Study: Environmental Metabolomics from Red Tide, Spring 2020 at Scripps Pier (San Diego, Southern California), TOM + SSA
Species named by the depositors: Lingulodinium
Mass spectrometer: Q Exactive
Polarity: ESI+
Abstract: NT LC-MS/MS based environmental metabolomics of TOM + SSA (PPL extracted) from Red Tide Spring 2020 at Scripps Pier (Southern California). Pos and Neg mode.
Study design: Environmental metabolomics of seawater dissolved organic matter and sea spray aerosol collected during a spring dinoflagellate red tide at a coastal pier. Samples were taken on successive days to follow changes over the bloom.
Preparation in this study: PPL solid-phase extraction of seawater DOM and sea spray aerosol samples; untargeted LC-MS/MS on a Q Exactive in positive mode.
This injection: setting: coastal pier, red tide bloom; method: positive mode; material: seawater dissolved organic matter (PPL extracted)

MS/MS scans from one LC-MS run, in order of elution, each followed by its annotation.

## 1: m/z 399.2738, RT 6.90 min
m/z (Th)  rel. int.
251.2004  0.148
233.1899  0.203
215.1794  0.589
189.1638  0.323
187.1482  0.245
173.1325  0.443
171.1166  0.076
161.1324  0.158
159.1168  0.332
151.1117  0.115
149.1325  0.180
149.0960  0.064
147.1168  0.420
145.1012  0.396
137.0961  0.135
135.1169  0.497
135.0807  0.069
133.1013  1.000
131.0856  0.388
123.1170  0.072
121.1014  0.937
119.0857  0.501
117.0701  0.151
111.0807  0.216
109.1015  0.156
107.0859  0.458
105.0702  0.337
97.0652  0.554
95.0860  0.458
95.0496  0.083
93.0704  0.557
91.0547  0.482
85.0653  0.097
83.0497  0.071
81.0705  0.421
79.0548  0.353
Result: Ion C22H39O6+, likely [M+H]+ of C22H38O6; structure open.
Peak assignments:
- m/z 79.0548 C6H7+
- m/z 81.0705 C6H9+
- m/z 83.0497 C5H7O+
- m/z 85.0653 C5H9O+
- m/z 91.0547 C7H7+
- m/z 93.0704 C7H9+
- m/z 95.0496 C6H7O+
- m/z 95.0860 C7H11+
- m/z 97.0652 C6H9O+
- m/z 105.0702 C8H9+
- m/z 107.0859 C8H11+
- m/z 109.1015 C8H13+
- m/z 111.0807 C7H11O+
- m/z 117.0701 C9H9+
- m/z 119.0857 C9H11+
- m/z 121.1014 C9H13+
- m/z 123.1170 C9H15+
- m/z 131.0856 C10H11+
- m/z 133.1013 C10H13+
- m/z 135.0807 C9H11O+
- m/z 135.1169 C10H15+
- m/z 137.0961 C9H13O+
- m/z 145.1012 C11H13+
- m/z 147.1168 C11H15+
- m/z 149.0960 C10H13O+
- m/z 149.1325 C11H17+
- m/z 151.1117 C10H15O+
- m/z 159.1168 C12H15+
- m/z 161.1324 C12H17+
- m/z 171.1166 C13H15+
- m/z 173.1325 C13H17+
- m/z 187.1482 C14H19+
- m/z 189.1638 C14H21+
- m/z 215.1794 C16H23+
- m/z 233.1899 C16H25O+
- m/z 251.2004 C16H27O2+

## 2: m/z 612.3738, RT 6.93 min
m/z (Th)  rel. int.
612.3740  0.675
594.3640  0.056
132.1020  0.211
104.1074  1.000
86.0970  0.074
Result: Precursor ion composition C32H54NO10+; no structure assigned.
Peak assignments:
- m/z 86.0970 C5H12N+
- m/z 104.1074 C5H14NO+
- m/z 132.1020 C6H14NO2+
- m/z 594.3640 C32H52NO9+ loss of H2O
- m/z 612.3740 C32H54NO10+ precursor

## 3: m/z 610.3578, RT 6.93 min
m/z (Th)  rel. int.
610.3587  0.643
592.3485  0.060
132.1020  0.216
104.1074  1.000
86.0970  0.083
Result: The ion is best explained as C32H52NO10+.
Peak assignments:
- m/z 86.0970 C5H12N+
- m/z 104.1074 C5H14NO+
- m/z 132.1020 C6H14NO2+
- m/z 592.3485 C32H50NO9+ loss of H2O
- m/z 610.3587 C32H52NO10+ precursor

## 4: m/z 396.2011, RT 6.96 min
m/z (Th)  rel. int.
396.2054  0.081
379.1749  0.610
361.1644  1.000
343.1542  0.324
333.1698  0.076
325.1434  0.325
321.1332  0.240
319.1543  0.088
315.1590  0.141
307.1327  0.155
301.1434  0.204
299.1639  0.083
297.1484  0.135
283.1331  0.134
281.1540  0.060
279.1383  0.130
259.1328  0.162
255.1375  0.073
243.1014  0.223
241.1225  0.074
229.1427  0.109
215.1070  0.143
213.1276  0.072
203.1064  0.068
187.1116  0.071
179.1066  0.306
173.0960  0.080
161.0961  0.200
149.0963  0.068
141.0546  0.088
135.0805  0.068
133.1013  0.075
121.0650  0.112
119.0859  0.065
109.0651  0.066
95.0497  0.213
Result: Ion C20H30NO7+, likely [M+NH4]+ of C20H26O7; structure open.
Peak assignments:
- m/z 95.0497 C6H7O+
- m/z 109.0651 C7H9O+
- m/z 119.0859 C9H11+
- m/z 121.0650 C8H9O+
- m/z 133.1013 C10H13+
- m/z 135.0805 C9H11O+
- m/z 141.0546 C7H9O3+
- m/z 149.0963 C10H13O+
- m/z 161.0961 C11H13O+
- m/z 173.0960 C12H13O+
- m/z 179.1066 C11H15O2+
- m/z 187.1116 C13H15O+
- m/z 203.1064 C13H15O2+
- m/z 213.1276 C15H17O+
- m/z 215.1070 C14H15O2+
- m/z 229.1427 C12H21O4+
- m/z 255.1375 C17H19O2+
- m/z 259.1328 C16H19O3+
- m/z 279.1383 C19H19O2+
- m/z 281.1540 C19H21O2+
- m/z 283.1331 C18H19O3+
- m/z 297.1484 C19H21O3+ loss of CH9NO4
- m/z 299.1639 C19H23O3+ loss of CH7NO4
- m/z 301.1434 C18H21O4+ loss of C2H9NO3
- m/z 307.1327 C20H19O3+ loss of H11NO4
- m/z 315.1590 C19H23O4+ loss of CH7NO3
- m/z 319.1543 C18H23O5+ loss of C2H7NO2
- m/z 321.1332 C17H21O6+ loss of C3H9NO
- m/z 325.1434 C20H21O4+ loss of H9NO3
- m/z 333.1698 C19H25O5+ loss of CH5NO2
- m/z 343.1542 C20H23O5+ loss of 2 H2O + NH3
- m/z 361.1644 C20H25O6+ loss of H2O + NH3
- m/z 379.1749 C20H27O7+ loss of NH3
- m/z 396.2054 C20H30NO7+ precursor

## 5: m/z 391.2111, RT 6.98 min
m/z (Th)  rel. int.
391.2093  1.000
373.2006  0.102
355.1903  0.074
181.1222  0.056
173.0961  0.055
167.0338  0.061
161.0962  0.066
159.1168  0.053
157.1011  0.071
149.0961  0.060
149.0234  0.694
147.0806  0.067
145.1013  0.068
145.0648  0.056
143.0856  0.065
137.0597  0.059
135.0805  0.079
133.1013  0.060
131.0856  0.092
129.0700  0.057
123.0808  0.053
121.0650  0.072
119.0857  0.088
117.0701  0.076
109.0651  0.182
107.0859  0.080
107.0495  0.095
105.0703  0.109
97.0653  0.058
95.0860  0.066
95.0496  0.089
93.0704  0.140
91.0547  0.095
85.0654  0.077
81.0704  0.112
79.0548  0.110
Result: No confident match or formula.

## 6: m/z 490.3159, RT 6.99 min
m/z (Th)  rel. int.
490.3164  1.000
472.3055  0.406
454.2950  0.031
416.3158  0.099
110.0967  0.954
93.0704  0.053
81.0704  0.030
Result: Ion formula C28H44NO6+; adduct and structure open.
Peak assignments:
- m/z 93.0704 C7H9+
- m/z 110.0967 C7H12N+
- m/z 416.3158 C26H42NO3+ loss of C2H2O3
- m/z 472.3055 C28H42NO5+ loss of H2O
- m/z 490.3164 C28H44NO6+ precursor

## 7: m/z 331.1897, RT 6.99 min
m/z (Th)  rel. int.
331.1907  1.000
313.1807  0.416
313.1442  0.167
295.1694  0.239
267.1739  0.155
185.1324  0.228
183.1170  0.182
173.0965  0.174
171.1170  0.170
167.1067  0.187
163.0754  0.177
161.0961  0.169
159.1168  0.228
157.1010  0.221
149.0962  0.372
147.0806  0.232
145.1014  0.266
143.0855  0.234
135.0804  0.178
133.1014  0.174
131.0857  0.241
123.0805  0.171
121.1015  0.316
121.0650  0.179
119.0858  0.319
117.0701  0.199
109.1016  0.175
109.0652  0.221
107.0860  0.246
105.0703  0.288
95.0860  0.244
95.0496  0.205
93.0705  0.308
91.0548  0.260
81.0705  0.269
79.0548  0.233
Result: Level 3: related to the [M+H]+ ion of 5-[2-(furan-3-yl)ethyl]-8a-(hydroxymethyl)-5,6-dimethyl-3,4,4a,6,7,8-hexahydronaphthalene-1-carboxylic acid, CC1CCC2(CO)C(C(=O)O)=CCCC2C1(C)CCc1ccoc1, with -H2 (-2.0157 Da). That gives C20H26O4 ([M+H]+). The scaffold is a hypothesis.
Peak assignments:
- m/z 79.0548 C6H7+
- m/z 81.0705 C6H9+
- m/z 91.0548 C7H7+
- m/z 93.0705 C7H9+
- m/z 95.0496 C6H7O+
- m/z 95.0860 C7H11+
- m/z 105.0703 C8H9+
- m/z 107.0860 C8H11+
- m/z 109.1016 C8H13+
- m/z 117.0701 C9H9+
- m/z 119.0858 C9H11+
- m/z 121.0650 C8H9O+
- m/z 121.1015 C9H13+
- m/z 131.0857 C10H11+
- m/z 133.1014 C10H13+
- m/z 135.0804 C9H11O+
- m/z 143.0855 C11H11+
- m/z 145.1014 C11H13+
- m/z 147.0806 C10H11O+
- m/z 149.0962 C10H13O+
- m/z 157.1010 C12H13+
- m/z 159.1168 C12H15+
- m/z 161.0961 C11H13O+
- m/z 171.1170 C13H15+
- m/z 173.0965 C12H13O+
- m/z 183.1170 C14H15+
- m/z 185.1324 C14H17+
- m/z 267.1739 C19H23O+ loss of CH2O2 + H2O
- m/z 295.1694 C20H23O2+ loss of 2 H2O
- m/z 313.1807 C20H25O3+ loss of H2O
- m/z 331.1907 C20H27O4+ precursor

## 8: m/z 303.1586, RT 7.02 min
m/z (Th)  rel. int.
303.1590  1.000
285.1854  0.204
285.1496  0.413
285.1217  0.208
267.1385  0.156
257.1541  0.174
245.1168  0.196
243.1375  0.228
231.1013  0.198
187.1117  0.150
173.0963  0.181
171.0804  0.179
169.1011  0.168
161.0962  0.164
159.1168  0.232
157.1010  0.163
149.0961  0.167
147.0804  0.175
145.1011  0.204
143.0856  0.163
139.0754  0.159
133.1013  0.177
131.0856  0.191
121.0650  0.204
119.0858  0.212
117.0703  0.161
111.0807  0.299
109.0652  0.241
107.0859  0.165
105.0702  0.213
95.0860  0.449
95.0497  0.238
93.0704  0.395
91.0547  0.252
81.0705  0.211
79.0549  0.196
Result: Ion formula C18H23O4+; adduct and structure open.
Peak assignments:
- m/z 79.0549 C6H7+
- m/z 81.0705 C6H9+
- m/z 91.0547 C7H7+
- m/z 93.0704 C7H9+
- m/z 95.0497 C6H7O+
- m/z 95.0860 C7H11+
- m/z 105.0702 C8H9+
- m/z 107.0859 C8H11+
- m/z 109.0652 C7H9O+
- m/z 111.0807 C7H11O+
- m/z 117.0703 C9H9+
- m/z 119.0858 C9H11+
- m/z 121.0650 C8H9O+
- m/z 131.0856 C10H11+
- m/z 133.1013 C10H13+
- m/z 139.0754 C8H11O2+
- m/z 143.0856 C11H11+
- m/z 145.1011 C11H13+
- m/z 147.0804 C10H11O+
- m/z 149.0961 C10H13O+
- m/z 157.1010 C12H13+
- m/z 159.1168 C12H15+
- m/z 161.0962 C11H13O+
- m/z 169.1011 C13H13+
- m/z 171.0804 C12H11O+
- m/z 173.0963 C12H13O+
- m/z 187.1117 C13H15O+
- m/z 231.1013 C14H15O3+ loss of C4H8O
- m/z 243.1375 C16H19O2+ loss of C2H4O2
- m/z 245.1168 C15H17O3+ loss of C3H6O
- m/z 257.1541 C17H21O2+ loss of CH2O2
- m/z 267.1385 C18H19O2+ loss of 2 H2O
- m/z 285.1496 C18H21O3+ loss of H2O
- m/z 303.1590 C18H23O4+ precursor

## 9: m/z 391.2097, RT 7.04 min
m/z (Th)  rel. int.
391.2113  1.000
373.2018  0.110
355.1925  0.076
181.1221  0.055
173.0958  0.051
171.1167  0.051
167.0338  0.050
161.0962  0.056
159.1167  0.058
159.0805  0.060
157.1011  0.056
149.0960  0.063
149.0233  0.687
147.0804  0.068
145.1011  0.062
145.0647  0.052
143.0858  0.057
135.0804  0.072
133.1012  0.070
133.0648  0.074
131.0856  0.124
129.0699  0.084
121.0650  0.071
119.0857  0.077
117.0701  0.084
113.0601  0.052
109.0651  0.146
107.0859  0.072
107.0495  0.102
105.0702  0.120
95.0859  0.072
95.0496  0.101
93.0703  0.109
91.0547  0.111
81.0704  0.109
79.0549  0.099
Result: Ion formula probably C22H31O6+. Another ion of the same compound would help confirm this.
Peak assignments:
- m/z 79.0549 C6H7+
- m/z 81.0704 C6H9+
- m/z 91.0547 C7H7+
- m/z 93.0703 C7H9+
- m/z 95.0496 C6H7O+
- m/z 95.0859 C7H11+
- m/z 105.0702 C8H9+
- m/z 107.0495 C7H7O+
- m/z 107.0859 C8H11+
- m/z 109.0651 C7H9O+
- m/z 113.0601 C6H9O2+
- m/z 117.0701 C9H9+
- m/z 119.0857 C9H11+
- m/z 121.0650 C8H9O+
- m/z 129.0699 C10H9+
- m/z 131.0856 C10H11+
- m/z 133.0648 C9H9O+
- m/z 133.1012 C10H13+
- m/z 135.0804 C9H11O+
- m/z 143.0858 C11H11+
- m/z 145.0647 C10H9O+
- m/z 145.1011 C11H13+
- m/z 147.0804 C10H11O+
- m/z 149.0233 C8H5O3+
- m/z 149.0960 C10H13O+
- m/z 157.1011 C12H13+
- m/z 159.0805 C11H11O+
- m/z 159.1167 C12H15+
- m/z 161.0962 C11H13O+
- m/z 167.0338 C8H7O4+
- m/z 171.1167 C13H15+
- m/z 173.0958 C12H13O+
- m/z 181.1221 C11H17O2+
- m/z 373.2018 C22H29O5+ loss of H2O
- m/z 391.2113 C22H31O6+ precursor

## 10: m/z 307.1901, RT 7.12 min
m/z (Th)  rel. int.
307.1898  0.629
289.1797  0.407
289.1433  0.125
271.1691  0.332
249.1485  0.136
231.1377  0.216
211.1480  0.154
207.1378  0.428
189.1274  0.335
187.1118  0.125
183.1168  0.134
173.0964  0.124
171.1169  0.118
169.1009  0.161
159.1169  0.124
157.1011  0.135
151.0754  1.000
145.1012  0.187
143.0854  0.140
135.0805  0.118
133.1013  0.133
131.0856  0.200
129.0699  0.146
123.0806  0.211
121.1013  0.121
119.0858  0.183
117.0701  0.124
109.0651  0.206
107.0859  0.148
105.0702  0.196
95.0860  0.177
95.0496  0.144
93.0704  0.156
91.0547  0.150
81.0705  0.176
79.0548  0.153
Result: Ion formula C18H27O4+; adduct and structure open.
Peak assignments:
- m/z 79.0548 C6H7+
- m/z 81.0705 C6H9+
- m/z 91.0547 C7H7+
- m/z 93.0704 C7H9+
- m/z 95.0496 C6H7O+
- m/z 95.0860 C7H11+
- m/z 105.0702 C8H9+
- m/z 107.0859 C8H11+
- m/z 109.0651 C7H9O+
- m/z 117.0701 C9H9+
- m/z 119.0858 C9H11+
- m/z 121.1013 C9H13+
- m/z 123.0806 C8H11O+
- m/z 129.0699 C10H9+
- m/z 131.0856 C10H11+
- m/z 133.1013 C10H13+
- m/z 135.0805 C9H11O+
- m/z 143.0854 C11H11+
- m/z 145.1012 C11H13+
- m/z 151.0754 C9H11O2+
- m/z 157.1011 C12H13+
- m/z 159.1169 C12H15+
- m/z 171.1169 C13H15+
- m/z 173.0964 C12H13O+
- m/z 187.1118 C13H15O+
- m/z 189.1274 C13H17O+
- m/z 207.1378 C13H19O2+
- m/z 211.1480 C16H19+ loss of C2H8O4
- m/z 231.1377 C15H19O2+ loss of C3H8O2
- m/z 249.1485 C15H21O3+ loss of C3H6O
- m/z 271.1691 C18H23O2+ loss of 2 H2O
- m/z 289.1797 C18H25O3+ loss of H2O
- m/z 307.1898 C18H27O4+ precursor

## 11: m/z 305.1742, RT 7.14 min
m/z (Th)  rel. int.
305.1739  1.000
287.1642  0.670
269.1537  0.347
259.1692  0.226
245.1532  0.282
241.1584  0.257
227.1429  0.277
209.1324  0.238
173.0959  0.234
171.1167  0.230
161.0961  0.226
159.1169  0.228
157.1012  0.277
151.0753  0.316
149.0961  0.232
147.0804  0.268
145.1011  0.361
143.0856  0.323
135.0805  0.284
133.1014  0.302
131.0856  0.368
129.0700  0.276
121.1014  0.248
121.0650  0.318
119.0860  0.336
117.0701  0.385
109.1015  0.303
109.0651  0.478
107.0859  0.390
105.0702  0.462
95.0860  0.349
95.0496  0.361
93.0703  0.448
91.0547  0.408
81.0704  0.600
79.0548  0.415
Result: Ion formula C18H25O4+; adduct and structure open.
Peak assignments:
- m/z 79.0548 C6H7+
- m/z 81.0704 C6H9+
- m/z 91.0547 C7H7+
- m/z 93.0703 C7H9+
- m/z 95.0496 C6H7O+
- m/z 95.0860 C7H11+
- m/z 105.0702 C8H9+
- m/z 107.0859 C8H11+
- m/z 109.0651 C7H9O+
- m/z 109.1015 C8H13+
- m/z 117.0701 C9H9+
- m/z 119.0860 C9H11+
- m/z 121.0650 C8H9O+
- m/z 121.1014 C9H13+
- m/z 129.0700 C10H9+
- m/z 131.0856 C10H11+
- m/z 133.1014 C10H13+
- m/z 135.0805 C9H11O+
- m/z 143.0856 C11H11+
- m/z 145.1011 C11H13+
- m/z 147.0804 C10H11O+
- m/z 149.0961 C10H13O+
- m/z 151.0753 C9H11O2+
- m/z 157.1012 C12H13+
- m/z 159.1169 C12H15+
- m/z 161.0961 C11H13O+
- m/z 171.1167 C13H15+
- m/z 173.0959 C12H13O+
- m/z 209.1324 C16H17+ loss of C2H8O4
- m/z 227.1429 C16H19O+ loss of C2H6O3
- m/z 241.1584 C17H21O+ loss of CH2O2 + H2O
- m/z 245.1532 C16H21O2+ loss of C2H4O2
- m/z 259.1692 C17H23O2+ loss of CH2O2
- m/z 269.1537 C18H21O2+ loss of 2 H2O
- m/z 287.1642 C18H23O3+ loss of H2O
- m/z 305.1739 C18H25O4+ precursor

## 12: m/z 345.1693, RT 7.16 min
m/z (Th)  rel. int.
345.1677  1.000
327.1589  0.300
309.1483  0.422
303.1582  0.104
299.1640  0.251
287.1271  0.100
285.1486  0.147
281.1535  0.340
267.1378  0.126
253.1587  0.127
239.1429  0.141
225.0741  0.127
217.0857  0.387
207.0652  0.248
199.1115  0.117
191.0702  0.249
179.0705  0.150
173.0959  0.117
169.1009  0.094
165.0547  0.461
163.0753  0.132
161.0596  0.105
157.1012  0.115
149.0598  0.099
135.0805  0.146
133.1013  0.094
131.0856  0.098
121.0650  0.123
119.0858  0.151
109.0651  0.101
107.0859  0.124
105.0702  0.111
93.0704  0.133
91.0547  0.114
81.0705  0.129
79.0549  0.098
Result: Not annotated.

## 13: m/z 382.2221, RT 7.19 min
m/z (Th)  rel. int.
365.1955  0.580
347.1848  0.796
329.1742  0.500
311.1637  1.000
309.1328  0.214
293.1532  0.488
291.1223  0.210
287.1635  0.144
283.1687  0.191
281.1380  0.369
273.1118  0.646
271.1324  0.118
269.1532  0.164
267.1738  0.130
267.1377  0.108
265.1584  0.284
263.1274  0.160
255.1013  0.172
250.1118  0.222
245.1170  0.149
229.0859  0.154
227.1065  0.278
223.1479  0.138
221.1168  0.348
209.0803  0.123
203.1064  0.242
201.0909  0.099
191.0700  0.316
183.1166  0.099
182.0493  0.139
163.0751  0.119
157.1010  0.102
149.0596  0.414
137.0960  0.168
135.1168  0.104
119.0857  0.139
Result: Ion C20H32NO6+, likely [M+NH4]+ of C20H28O6; structure open.
Peak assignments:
- m/z 119.0857 C9H11+
- m/z 135.1168 C10H15+
- m/z 137.0960 C9H13O+
- m/z 149.0596 C9H9O2+
- m/z 157.1010 C12H13+
- m/z 163.0751 C10H11O2+
- m/z 183.1166 C14H15+
- m/z 191.0700 C11H11O3+
- m/z 201.0909 C13H13O2+
- m/z 203.1064 C13H15O2+
- m/z 209.0803 C11H13O4+
- m/z 221.1168 C13H17O3+
- m/z 223.1479 C17H19+
- m/z 263.1274 C15H19O4+
- m/z 265.1584 C19H21O+
- m/z 267.1377 C18H19O2+
- m/z 267.1738 C19H23O+
- m/z 269.1532 C18H21O2+
- m/z 271.1324 C17H19O3+
- m/z 281.1380 C15H21O5+
- m/z 283.1687 C19H23O2+ loss of CH9NO4
- m/z 287.1635 C18H23O3+ loss of C2H9NO3
- m/z 293.1532 C20H21O2+ loss of H11NO4
- m/z 309.1328 C16H21O6+ loss of C4H11N
- m/z 311.1637 C20H23O3+ loss of H9NO3
- m/z 329.1742 C20H25O4+ loss of 2 H2O + NH3
- m/z 347.1848 C20H27O5+ loss of H2O + NH3
- m/z 365.1955 C20H29O6+ loss of NH3

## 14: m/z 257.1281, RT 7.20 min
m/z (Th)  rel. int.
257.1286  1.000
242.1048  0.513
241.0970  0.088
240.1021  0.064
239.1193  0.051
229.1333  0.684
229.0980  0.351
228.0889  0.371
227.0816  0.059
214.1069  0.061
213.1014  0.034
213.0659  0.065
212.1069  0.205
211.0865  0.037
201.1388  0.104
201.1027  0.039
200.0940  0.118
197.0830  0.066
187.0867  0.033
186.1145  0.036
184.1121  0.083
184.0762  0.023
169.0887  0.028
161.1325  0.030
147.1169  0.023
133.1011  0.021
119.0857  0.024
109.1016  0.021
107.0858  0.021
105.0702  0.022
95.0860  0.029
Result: Ion formula C15H17N2O2+; adduct and structure open.
Peak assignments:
- m/z 95.0860 C7H11+
- m/z 161.1325 C12H17+ loss of C3N2O2
- m/z 184.1121 C13H14N+ loss of C2H3NO2
- m/z 187.0867 C11H11N2O+ loss of C4H6O
- m/z 200.0940 C12H12N2O+•
- m/z 201.1027 C12H13N2O+ loss of C3H4O
- m/z 201.1388 C13H17N2+ loss of C2O2
- m/z 211.0865 C13H11N2O+ loss of C2H6O
- m/z 212.1069 C14H14NO+ loss of CH3NO
- m/z 213.0659 C12H9N2O2+ loss of C3H8
- m/z 213.1014 C13H13N2O+ loss of C2H4O
- m/z 227.0816 C13H11N2O2+ loss of C2H6
- m/z 228.0889 C13H12N2O2+•
- m/z 229.0980 C13H13N2O2+ loss of C2H4
- m/z 229.1333 C14H17N2O+ loss of CO
- m/z 240.1021 C15H14NO2+ loss of NH3
- m/z 241.0970 C14H13N2O2+ loss of CH4
- m/z 242.1048 C14H14N2O2+•
- m/z 257.1286 C15H17N2O2+ precursor

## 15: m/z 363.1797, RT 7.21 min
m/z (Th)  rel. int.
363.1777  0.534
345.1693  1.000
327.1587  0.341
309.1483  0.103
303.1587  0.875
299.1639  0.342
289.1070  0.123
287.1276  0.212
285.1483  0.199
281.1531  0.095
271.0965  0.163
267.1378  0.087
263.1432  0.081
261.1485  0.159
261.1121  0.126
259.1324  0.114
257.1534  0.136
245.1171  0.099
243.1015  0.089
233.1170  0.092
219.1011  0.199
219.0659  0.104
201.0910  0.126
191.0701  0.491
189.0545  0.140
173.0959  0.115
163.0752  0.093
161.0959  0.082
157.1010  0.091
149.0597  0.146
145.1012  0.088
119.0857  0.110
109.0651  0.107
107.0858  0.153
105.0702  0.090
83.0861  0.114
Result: No annotation.

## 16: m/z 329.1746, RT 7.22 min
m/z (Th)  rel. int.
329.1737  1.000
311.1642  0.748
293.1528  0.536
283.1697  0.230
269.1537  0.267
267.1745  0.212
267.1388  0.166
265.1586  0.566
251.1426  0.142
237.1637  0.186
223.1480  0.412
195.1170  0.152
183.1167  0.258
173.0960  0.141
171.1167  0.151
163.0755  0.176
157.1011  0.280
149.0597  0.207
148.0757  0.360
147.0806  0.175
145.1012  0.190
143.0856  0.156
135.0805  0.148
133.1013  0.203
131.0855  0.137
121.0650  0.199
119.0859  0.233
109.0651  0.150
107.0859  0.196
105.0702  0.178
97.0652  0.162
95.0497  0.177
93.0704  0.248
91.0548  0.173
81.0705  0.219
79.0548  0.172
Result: Ion formula C20H25O4+; adduct and structure open. Possibly an in-source product of 13.
Peak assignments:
- m/z 79.0548 C6H7+
- m/z 81.0705 C6H9+
- m/z 91.0548 C7H7+
- m/z 93.0704 C7H9+
- m/z 95.0497 C6H7O+
- m/z 97.0652 C6H9O+
- m/z 105.0702 C8H9+
- m/z 107.0859 C8H11+
- m/z 109.0651 C7H9O+
- m/z 119.0859 C9H11+
- m/z 121.0650 C8H9O+
- m/z 131.0855 C10H11+
- m/z 133.1013 C10H13+
- m/z 135.0805 C9H11O+
- m/z 143.0856 C11H11+
- m/z 145.1012 C11H13+
- m/z 147.0806 C10H11O+
- m/z 149.0597 C9H9O2+
- m/z 157.1011 C12H13+
- m/z 163.0755 C10H11O2+
- m/z 171.1167 C13H15+
- m/z 173.0960 C12H13O+
- m/z 183.1167 C14H15+
- m/z 195.1170 C15H15+
- m/z 223.1480 C17H19+
- m/z 237.1637 C18H21+ loss of C2H4O4
- m/z 251.1426 C18H19O+ loss of C2H6O3
- m/z 265.1586 C19H21O+ loss of CH2O2 + H2O
- m/z 267.1388 C18H19O2+ loss of C2H6O2
- m/z 267.1745 C19H23O+ loss of CH2O3
- m/z 269.1537 C18H21O2+ loss of C2H4O2
- m/z 283.1697 C19H23O2+ loss of CH2O2
- m/z 293.1528 C20H21O2+ loss of 2 H2O
- m/z 311.1642 C20H23O3+ loss of H2O
- m/z 329.1737 C20H25O4+ precursor

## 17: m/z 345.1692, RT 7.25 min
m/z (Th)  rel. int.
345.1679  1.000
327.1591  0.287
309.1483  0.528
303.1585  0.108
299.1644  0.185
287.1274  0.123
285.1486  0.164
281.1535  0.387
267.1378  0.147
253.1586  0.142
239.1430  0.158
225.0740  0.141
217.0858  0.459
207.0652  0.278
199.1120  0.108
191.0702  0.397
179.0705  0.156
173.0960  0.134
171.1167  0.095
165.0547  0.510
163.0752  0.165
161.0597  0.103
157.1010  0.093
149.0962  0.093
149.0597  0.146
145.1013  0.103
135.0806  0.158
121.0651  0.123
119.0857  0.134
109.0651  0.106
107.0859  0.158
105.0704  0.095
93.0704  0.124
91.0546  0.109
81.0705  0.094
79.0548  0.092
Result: Ion formula C20H25O5+; adduct and structure open.
Peak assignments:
- m/z 79.0548 C6H7+
- m/z 81.0705 C6H9+
- m/z 91.0546 C7H7+
- m/z 93.0704 C7H9+
- m/z 105.0704 C8H9+
- m/z 107.0859 C8H11+
- m/z 109.0651 C7H9O+
- m/z 119.0857 C9H11+
- m/z 121.0651 C8H9O+
- m/z 135.0806 C9H11O+
- m/z 145.1013 C11H13+
- m/z 149.0597 C9H9O2+
- m/z 149.0962 C10H13O+
- m/z 157.1010 C12H13+
- m/z 161.0597 C10H9O2+
- m/z 163.0752 C10H11O2+
- m/z 165.0547 C9H9O3+
- m/z 171.1167 C13H15+
- m/z 173.0960 C12H13O+
- m/z 179.0705 C10H11O3+
- m/z 191.0702 C11H11O3+
- m/z 199.1120 C14H15O+
- m/z 207.0652 C11H11O4+
- m/z 217.0858 C13H13O3+
- m/z 239.1430 C17H19O+
- m/z 253.1586 C18H21O+ loss of C2H4O4
- m/z 267.1378 C18H19O2+ loss of C2H6O3
- m/z 281.1535 C19H21O2+ loss of CH2O2 + H2O
- m/z 285.1486 C18H21O3+ loss of C2H4O2
- m/z 287.1274 C17H19O4+ loss of C3H6O
- m/z 299.1644 C19H23O3+ loss of CH2O2
- m/z 303.1585 C18H23O4+ loss of C2H2O
- m/z 309.1483 C20H21O3+ loss of 2 H2O
- m/z 327.1591 C20H23O4+ loss of H2O
- m/z 345.1679 C20H25O5+ precursor

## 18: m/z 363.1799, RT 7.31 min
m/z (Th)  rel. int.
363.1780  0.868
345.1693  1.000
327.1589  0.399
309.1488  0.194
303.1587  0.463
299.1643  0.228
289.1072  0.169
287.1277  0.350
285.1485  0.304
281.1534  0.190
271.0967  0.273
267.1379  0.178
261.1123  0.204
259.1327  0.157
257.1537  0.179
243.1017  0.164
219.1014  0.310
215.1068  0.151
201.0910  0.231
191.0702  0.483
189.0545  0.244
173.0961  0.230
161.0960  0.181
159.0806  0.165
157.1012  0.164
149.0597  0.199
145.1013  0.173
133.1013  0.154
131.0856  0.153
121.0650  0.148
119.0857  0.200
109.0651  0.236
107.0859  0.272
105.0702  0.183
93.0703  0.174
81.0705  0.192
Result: Unassigned.
